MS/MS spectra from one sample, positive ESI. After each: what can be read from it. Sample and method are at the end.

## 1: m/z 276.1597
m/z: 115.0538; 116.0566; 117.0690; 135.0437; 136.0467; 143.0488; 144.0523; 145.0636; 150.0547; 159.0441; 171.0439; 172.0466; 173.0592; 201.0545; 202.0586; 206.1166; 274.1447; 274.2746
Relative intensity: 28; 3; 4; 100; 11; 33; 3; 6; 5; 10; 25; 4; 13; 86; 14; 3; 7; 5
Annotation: Ion formula C16H22NO3+; adduct and structure open. Confidence 1.00. Elutes at 351 s.
Fragment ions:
- 115.0538 C9H7+
- 117.0690 C9H9+
- 135.0437 C8H7O2+
- 143.0488 C10H7O+
- 150.0547 C8H8NO2+
- 159.0441 C10H7O2+
- 173.0592 C11H9O2+

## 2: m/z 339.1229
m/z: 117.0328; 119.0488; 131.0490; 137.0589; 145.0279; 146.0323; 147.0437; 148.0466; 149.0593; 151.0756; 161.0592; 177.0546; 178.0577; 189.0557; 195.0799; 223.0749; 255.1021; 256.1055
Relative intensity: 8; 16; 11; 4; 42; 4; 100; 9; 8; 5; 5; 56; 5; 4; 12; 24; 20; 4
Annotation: [M+H]+ of Demethoxycurcumin (C20H18O5); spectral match. c1cc(O)ccc1C=CC(=O)CC(=O)C=Cc1ccc(O)c(OC)c1. Elutes at 365 s.
Fragment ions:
- 117.0328 C8H5O+
- 119.0488 C8H7O+ from *C=Cc1ccc(O)cc1
- 131.0490 C9H7O+
- 137.0589 C8H9O2+
- 145.0279 C9H5O2+
- 147.0437 C9H7O2+ coumaroyl acylium
- 149.0593 C9H9O2+
- 151.0756 C9H11O2+
- 161.0592 C10H9O2+ from *CC(=O)C=Cc1ccc(O)cc1
- 177.0546 C10H9O3+ feruloyl acylium
- 195.0799 C14H11O+
- 223.0749 C15H11O2+
- 255.1021 C16H15O3+ loss of C4H4O2

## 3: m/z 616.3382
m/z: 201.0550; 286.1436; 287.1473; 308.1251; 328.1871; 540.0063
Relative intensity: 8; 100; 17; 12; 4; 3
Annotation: Likely formula C18H21NO3 ([2M+NH4]+, ion C36H46N3O6+). Likely class: Benzodioxoles. This ion alone may not settle the call. Confidence 0.91. Elutes at 368 s.
Fragment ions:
- 201.0550 C12H9O3+
- 286.1436 C17H20NO3+

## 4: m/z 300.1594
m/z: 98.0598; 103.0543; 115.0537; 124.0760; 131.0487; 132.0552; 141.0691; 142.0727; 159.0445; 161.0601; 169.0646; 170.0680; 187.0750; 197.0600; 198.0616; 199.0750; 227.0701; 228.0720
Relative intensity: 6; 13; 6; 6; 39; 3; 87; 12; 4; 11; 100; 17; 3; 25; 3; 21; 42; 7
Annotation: Ion formula C18H22NO3+; adduct and structure open. Confidence 1.00. Elutes at 366 s.
Fragment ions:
- 98.0598 C5H8NO+
- 103.0543 C8H7+
- 115.0537 C9H7+
- 124.0760 C7H10NO+
- 131.0487 C9H7O+
- 141.0691 C11H9+
- 161.0601 C10H9O2+
- 169.0646 C12H9O+
- 197.0600 C13H9O2+
- 199.0750 C13H11O2+
- 227.0701 C14H11O3+ loss of C4H11N

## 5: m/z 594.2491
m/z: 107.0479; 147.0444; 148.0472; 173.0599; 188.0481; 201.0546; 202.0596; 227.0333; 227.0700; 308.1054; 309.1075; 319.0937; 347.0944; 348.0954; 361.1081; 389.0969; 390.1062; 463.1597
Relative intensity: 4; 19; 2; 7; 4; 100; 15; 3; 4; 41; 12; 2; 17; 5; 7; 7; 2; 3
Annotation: Unassigned. Elutes at 384 s.

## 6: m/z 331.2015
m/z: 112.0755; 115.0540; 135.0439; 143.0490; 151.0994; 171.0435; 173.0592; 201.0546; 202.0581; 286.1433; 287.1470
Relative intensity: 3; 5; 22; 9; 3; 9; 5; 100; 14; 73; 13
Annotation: Likely formula C19H26N2O3 ([M+H]+, ion C19H27N2O3+). Confidence 0.99. Elutes at 365 s.
Fragment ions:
- 115.0540 C9H7+
- 135.0439 C8H7O2+
- 143.0490 C10H7O+
- 171.0435 C11H7O2+
- 173.0592 C11H9O2+
- 201.0546 C12H9O3+
- 286.1433 C17H20NO3+ loss of C2H7N

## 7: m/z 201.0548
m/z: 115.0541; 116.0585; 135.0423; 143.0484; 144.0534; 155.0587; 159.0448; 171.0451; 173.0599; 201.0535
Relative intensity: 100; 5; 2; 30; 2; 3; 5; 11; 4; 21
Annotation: Ion formula C12H9O3+; adduct and structure open. Confidence 1.00. Elutes at 366 s.
Fragment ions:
- 115.0541 C9H7+ loss of C3H2O3
- 143.0484 C10H7O+ loss of C2H2O2
- 159.0448 C10H7O2+ loss of C2H2O
- 173.0599 C11H9O2+ loss of CO
- 201.0535 C12H9O3+ precursor
Structure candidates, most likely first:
- Piperic Acid, O=C(O)C=CC=Cc1ccc2c(c1)OCO2 as [M+H-H2O]+ (30%)
- 4-(1,3-benzodioxol-5-ylmethylidene)cyclobut-2-en-1-one, O=C1C=CC1=Cc1ccc2c(c1)OCO2 as [M+H]+ (3%)
- other (67%)

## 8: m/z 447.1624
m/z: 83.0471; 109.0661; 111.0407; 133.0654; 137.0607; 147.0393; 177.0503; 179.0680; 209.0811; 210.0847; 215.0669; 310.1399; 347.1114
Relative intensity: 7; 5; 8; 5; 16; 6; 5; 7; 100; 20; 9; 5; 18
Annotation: Unknown. Elutes at 356 s.

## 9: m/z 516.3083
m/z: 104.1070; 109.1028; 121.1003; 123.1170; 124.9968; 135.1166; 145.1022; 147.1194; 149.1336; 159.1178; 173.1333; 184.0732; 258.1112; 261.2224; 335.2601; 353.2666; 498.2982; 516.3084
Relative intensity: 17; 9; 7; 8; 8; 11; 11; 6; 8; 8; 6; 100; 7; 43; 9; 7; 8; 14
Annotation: Level 3: LPC 18:4 | C26H46NO7P | [M+H]+. Elutes at 379 s.
Fragment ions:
- 104.1070 C5H14NO+
- 121.1003 C9H13+
- 123.1170 C9H15+
- 135.1166 C10H15+
- 173.1333 C13H17+
- 184.0732 C5H15NO4P+
- 258.1112 C15H16NO3+
- 498.2982 C26H45NO6P+ loss of H2O
- 516.3084 C26H47NO7P+ precursor

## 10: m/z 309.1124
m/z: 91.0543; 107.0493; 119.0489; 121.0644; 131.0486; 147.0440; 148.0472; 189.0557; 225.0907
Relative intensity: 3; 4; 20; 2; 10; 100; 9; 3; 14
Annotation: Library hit: Bisdemethoxycurcumin; C19H16O4; [M+H]+; O=C(C=Cc1ccc(O)cc1)CC(=O)C=Cc1ccc(O)cc1. Elutes at 359 s.
Fragment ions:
- 91.0543 C7H7+ benzyl/tropylium
- 107.0493 C7H7O+
- 119.0489 C8H7O+ from *C=Cc1ccc(O)cc1
- 121.0644 C8H9O+ from *C=Cc1ccc(O)cc1
- 131.0486 C9H7O+
- 147.0440 C9H7O2+ coumaroyl acylium
- 225.0907 C15H13O2+ loss of C4H4O2

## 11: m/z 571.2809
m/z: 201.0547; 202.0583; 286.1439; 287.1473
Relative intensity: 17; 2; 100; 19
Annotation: Ion formula C34H39N2O6+; adduct and structure open. Confidence 1.00. Elutes at 361 s.
Fragment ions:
- 201.0547 C12H9O3+
- 286.1439 C17H20NO3+

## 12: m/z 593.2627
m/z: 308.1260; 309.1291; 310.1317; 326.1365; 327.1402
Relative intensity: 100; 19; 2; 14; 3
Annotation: Ion formula C34H38N2NaO6+; adduct and structure open. Confidence 0.96. Elutes at 362 s.
Fragment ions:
- 308.1260 C17H19NNaO3+
- 326.1365 C17H21NNaO4+

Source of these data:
Source given for the study: food metagenome
Mass spectrometer: maXis
This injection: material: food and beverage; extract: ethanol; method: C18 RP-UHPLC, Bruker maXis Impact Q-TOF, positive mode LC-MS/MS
Project: Global Foodomics dataset 3500
Keywords: food
MassIVE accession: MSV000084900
